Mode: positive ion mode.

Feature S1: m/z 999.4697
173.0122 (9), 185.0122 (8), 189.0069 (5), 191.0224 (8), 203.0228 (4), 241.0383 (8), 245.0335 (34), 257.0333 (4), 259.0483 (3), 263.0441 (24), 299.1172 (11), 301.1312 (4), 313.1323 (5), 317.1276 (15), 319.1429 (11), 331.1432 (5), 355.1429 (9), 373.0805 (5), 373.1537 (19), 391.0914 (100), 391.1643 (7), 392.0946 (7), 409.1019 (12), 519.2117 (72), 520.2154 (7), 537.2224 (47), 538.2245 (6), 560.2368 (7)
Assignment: No confident match or formula. Retention 284 s.

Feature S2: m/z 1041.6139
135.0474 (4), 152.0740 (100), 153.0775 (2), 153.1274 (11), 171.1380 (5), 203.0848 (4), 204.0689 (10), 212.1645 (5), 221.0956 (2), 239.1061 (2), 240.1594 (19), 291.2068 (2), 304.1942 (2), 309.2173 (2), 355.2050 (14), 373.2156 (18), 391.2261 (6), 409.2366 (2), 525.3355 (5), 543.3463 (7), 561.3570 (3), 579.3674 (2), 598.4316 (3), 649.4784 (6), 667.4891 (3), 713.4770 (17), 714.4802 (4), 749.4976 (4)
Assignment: Unassigned. Retention 464 s.

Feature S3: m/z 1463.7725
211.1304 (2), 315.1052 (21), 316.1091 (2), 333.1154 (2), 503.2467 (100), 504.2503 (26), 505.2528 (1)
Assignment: Unknown. Retention 284 s.

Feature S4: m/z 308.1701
101.0598 (71, C5H9O2+), 102.0630 (2), 105.0546 (3), 119.0703 (100, C5H11O3+), 120.0737 (3), 155.0703 (56, C8H11O3+), 156.0738 (3), 173.0809 (35, C8H13O4+), 174.0844 (1), 187.0966 (14, C9H15O4+), 191.0914 (4), 205.1071 (32, C9H17O5+), 206.1106 (1), 259.1177 (4), 291.1436 (2)
Assignment: C13H26NO7+; most likely C13H22O7 as [M+NH4]+. No structure assigned. Class: Carboxylic acids and derivatives. Confidence 0.98. Retention 234 s.
Structure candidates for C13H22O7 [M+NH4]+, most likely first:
- COC(=O)CC(C)OC(=O)CC(C)OC(=O)CC(C)O: 51%
- none of these: 49%

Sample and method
Species: Variovorax sp. YR634
MS platform: Q Exactive
Sample: medium: R2A; extract: methanol-water (1:1); method: C18 reverse phase, positive mode, Q Exactive; material: culture supernatant; strain: Variovorax sp. YR634
Title: Populus trees 153 microbial isolates
